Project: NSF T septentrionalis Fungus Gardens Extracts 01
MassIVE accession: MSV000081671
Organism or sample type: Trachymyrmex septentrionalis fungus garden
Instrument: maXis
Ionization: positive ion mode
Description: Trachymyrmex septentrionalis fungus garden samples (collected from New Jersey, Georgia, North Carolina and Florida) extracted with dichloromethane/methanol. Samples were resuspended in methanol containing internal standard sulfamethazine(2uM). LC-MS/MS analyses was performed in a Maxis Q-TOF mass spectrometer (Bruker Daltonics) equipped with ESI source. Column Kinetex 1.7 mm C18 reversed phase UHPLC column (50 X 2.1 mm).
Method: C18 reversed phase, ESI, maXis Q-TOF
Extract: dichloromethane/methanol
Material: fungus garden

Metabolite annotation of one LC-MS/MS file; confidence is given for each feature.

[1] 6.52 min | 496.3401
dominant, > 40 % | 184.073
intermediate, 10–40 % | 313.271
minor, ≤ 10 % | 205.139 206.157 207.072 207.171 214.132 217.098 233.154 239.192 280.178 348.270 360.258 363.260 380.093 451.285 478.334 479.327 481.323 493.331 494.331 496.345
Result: The ion is C24H51NO7P+. Likely class: Glycerophospholipids.
Annotated peaks: 184.073 C5H15NO4P+ | 496.345 C24H51NO7P+ precursor

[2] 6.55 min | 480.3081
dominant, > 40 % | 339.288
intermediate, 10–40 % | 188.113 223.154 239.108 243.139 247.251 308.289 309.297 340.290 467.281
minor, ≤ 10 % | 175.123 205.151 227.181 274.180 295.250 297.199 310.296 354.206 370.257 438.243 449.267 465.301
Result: Lipid: LPE 18:1 (C23H46NO7P, [M+H]+).
Annotated peaks: 239.108 C16H15O2+ | 339.288 C21H39O3+ (C2H8NO4P lost) | 449.267 C22H42O7P+ (CH5N lost)

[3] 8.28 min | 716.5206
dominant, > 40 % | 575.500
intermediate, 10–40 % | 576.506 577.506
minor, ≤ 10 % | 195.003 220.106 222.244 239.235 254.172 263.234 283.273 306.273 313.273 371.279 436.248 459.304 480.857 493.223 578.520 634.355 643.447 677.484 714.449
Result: Fragments are those of a phosphatidylethanolamine. Mass fits PE 34:2, C39H74NO8P, as [M+H]+. Sum composition; the individual chains are not resolved.
Annotated peaks: 313.273 C19H37O3+ | 575.500 C37H67O4+ (C2H8NO4P lost)

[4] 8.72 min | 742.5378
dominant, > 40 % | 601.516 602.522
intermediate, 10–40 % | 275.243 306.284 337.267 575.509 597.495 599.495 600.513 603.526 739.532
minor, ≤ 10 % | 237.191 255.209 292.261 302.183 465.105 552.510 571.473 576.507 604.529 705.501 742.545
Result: Level 3: PE 36:3 | C41H76NO8P | [M+H]+.
Annotated peaks: 255.209 C19H27+ | 571.473 C37H63O4+ (C4H14NO4P lost) | 600.513 C35H71NO4P+ (C6H6O4 lost) | 601.516 C39H69O4+ (C2H8NO4P lost) | 604.529 C38H70NO4+ (C3H7O4P lost) | 742.545 C41H77NO8P+ precursor

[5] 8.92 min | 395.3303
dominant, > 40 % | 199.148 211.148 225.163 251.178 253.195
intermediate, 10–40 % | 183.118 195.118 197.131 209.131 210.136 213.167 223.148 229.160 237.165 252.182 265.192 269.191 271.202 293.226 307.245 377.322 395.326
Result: The ion is C28H43O+.
Candidates for C28H42O [M+H]+, with the chance of each: CC(C)C(C)C=CC(C)C1CC=C2C3=C(CCC21C)C1(C)CCC(O)CC1=CC3 0.11 | something else 0.89
Annotated peaks: 197.131 C15H17+ (C13H26O lost) | 199.148 C15H19+ (C13H24O lost) | 211.148 C16H19+ (C12H24O lost) | 223.148 C17H19+ (C11H24O lost) | 225.163 C17H21+ (C11H22O lost) | 251.178 C19H23+ (C9H20O lost) | 253.195 C19H25+ (C9H18O lost) | 269.191 C19H25O+ (C9H18 lost) | 293.226 C22H29+ (C6H14O lost) | 395.326 C28H43O+ precursor

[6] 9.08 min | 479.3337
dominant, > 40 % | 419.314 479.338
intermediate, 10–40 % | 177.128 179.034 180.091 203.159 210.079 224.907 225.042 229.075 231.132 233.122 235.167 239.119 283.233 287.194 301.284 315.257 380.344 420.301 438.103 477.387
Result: Not annotated.

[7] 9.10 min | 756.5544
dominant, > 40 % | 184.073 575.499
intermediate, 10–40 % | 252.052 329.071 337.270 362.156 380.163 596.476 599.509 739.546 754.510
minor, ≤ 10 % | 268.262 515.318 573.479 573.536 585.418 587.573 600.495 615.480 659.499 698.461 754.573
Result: phosphatidylcholine; PC 34:3; C42H78NO8P; [M+H]+.
Annotated peaks: 184.073 C5H15NO4P+ | 573.536 C35H74O3P+ (C7H5NO5 lost) | 587.573 C40H75O2+ (C2H4NO6P lost) | 659.499 C37H72O7P+ (C5H7NO lost)

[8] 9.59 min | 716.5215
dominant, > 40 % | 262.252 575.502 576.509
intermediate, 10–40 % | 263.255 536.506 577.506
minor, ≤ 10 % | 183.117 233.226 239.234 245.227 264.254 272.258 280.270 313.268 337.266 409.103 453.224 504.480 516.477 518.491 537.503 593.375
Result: Lipid: PE 34:2 (C39H74NO8P, [M+H]+).
Annotated peaks: 183.117 C14H15+ | 233.226 C17H29+ | 245.227 C18H29+ | 262.252 C18H32N+ | 272.258 C16H34NO2+ | 516.477 C34H62NO2+ | 575.502 C37H67O4+ (C2H8NO4P lost) | 576.509 C33H71NO4P+ (C6H4O4 lost)

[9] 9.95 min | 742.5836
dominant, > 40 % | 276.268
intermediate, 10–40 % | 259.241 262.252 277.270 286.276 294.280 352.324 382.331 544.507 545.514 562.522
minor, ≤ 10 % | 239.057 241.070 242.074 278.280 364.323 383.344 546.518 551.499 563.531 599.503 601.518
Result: [M+H]+ of HexCer 36:2;O3, C42H79NO9.
Annotated peaks: 241.070 C11H13O6+ | 259.241 C19H31+ | 262.252 C18H32N+ | 276.268 C19H34N+ | 294.280 C19H36NO+ | 382.331 C23H44NO3+ | 544.507 C36H66NO2+ (C6H14O7 lost) | 545.514 C33H69O5+ (C9H11NO4 lost) | 599.503 C39H67O4+ (C3H13NO5 lost) | 601.518 C39H69O4+ (C3H11NO5 lost)

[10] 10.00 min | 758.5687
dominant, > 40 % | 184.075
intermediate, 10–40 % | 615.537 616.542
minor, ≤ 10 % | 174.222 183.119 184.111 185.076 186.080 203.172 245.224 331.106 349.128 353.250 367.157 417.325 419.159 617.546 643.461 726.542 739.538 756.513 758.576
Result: The ion is C42H81NO8P+. Likely class: Glycerophospholipids.
Annotated peaks: 184.075 C12H10NO+ | 615.537 C40H71O4+ (C2H10NO4P lost) | 616.542 C36H75NO4P+ (C6H6O4 lost) | 758.576 C42H81NO8P+ precursor

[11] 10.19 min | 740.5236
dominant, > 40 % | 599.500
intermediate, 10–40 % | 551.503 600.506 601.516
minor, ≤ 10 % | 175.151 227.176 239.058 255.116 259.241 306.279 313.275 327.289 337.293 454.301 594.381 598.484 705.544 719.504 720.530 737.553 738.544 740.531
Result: Fragments are those of a phosphatidylethanolamine. Mass fits PE 36:4, C41H74NO8P, as [M+H]+.
Annotated peaks: 255.116 C20H15+ | 259.241 C19H31+ | 306.279 C20H36NO+ | 313.275 C19H37O3+ | 327.289 C20H39O3+ | 551.503 C35H67O4+ (C6H8NO4P lost) | 598.484 C38H64NO4+ (C3H11O4P lost) | 599.500 C39H67O4+ (C2H8NO4P lost) | 601.516 C39H69O4+ (C2H6NO4P lost)

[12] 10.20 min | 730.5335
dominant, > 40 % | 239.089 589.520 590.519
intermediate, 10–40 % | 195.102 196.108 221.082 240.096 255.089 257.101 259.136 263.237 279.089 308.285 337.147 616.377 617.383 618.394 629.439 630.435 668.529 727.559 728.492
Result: [M+H]+ of PE 35:2, C40H76NO8P (rule-based lipid annotation).
Annotated peaks: 195.102 C11H15O3+ | 255.089 C15H13NO3+• | 259.136 C19H17N+• | 263.237 C18H31O+ | 589.520 C38H69O4+ (C2H8NO4P lost) | 629.439 C34H64NO7P+•

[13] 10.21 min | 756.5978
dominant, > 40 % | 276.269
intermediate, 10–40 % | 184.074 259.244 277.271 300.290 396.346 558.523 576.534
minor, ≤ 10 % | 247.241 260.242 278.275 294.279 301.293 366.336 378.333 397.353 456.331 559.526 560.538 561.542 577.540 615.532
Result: C43H82NO9+; most likely C43H81NO9 as [M+H]+. No structure assigned. Likely class: Sphingolipids.
Annotated peaks: 184.074 C9H12O4+• | 247.241 C18H31+ | 276.269 C19H34N+ | 294.279 C19H36NO+ | 300.290 C18H38NO2+ | 366.336 C23H44NO2+ | 396.346 C24H46NO3+ | 558.523 C37H68NO2+ (C6H14O7 lost) | 560.538 C37H70NO2+ (C6H12O7 lost) | 576.534 C37H70NO3+ (C6H12O6 lost)

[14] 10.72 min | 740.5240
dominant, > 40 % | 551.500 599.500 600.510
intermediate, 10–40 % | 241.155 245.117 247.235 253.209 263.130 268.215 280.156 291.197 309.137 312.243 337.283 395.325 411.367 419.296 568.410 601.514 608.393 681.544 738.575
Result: [M+H]+ of PE 36:4, C41H74NO8P (rule-based lipid annotation).
Annotated peaks: 241.155 C10H26O4P+ | 245.117 C15H17O3+ | 263.130 C18H17NO+• | 291.197 C21H25N+• | 309.137 C19H19NO3+• | 551.500 C35H67O4+ (C6H8NO4P lost) | 568.410 C32H59NO5P+ (C9H16O3 lost) | 600.510 C35H71NO4P+ (C6H4O4 lost)

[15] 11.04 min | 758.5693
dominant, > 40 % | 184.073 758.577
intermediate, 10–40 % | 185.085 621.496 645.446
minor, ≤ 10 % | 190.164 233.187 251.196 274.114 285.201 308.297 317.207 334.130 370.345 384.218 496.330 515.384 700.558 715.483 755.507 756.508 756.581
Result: PC 34:2, C42H80NO8P, [M+H]+; phosphatidylcholine by its class-specific fragments.
Annotated peaks: 184.073 C5H15NO4P+ | 370.345 C26H44N+ | 384.218 C23H30NO4+ | 515.384 C29H56O5P+ | 645.446 C35H66O8P+ (C7H15N lost) | 758.577 C42H81NO8P+ precursor

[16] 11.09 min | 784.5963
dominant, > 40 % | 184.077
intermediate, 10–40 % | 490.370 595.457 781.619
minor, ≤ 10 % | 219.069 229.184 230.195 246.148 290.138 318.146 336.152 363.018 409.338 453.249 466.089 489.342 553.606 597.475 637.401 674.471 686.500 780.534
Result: Unassigned.

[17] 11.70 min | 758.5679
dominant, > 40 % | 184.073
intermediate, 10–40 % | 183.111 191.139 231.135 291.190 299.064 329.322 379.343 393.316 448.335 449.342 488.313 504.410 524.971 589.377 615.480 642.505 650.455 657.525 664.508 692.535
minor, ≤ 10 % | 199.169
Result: phosphatidylcholine; PC 34:2; C42H80NO8P; [M+H]+.
Annotated peaks: 184.073 C5H15NO4P+ | 199.169 C12H23O2+ | 393.316 C28H41O+ | 488.313 C25H47NO6P+ | 642.505 C33H73NO8P+ (C9H8 lost) | 657.525 C41H72NO3P+• | 664.508 C39H71NO5P+ (C3H10O3 lost)

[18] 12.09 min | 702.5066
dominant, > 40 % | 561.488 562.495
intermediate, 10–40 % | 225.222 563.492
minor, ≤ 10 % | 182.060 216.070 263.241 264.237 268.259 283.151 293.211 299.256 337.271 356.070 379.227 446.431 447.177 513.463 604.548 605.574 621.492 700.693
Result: phosphatidylethanolamine; PE 33:2; C38H72NO8P; [M+H]+. Sum composition; the individual chains are not resolved.
Annotated peaks: 182.060 C12H8NO+ | 225.222 C15H29O+ | 299.256 C18H35O3+ | 561.488 C36H65O4+ (C2H8NO4P lost) | 562.495 C32H69NO4P+ (C6H4O4 lost)
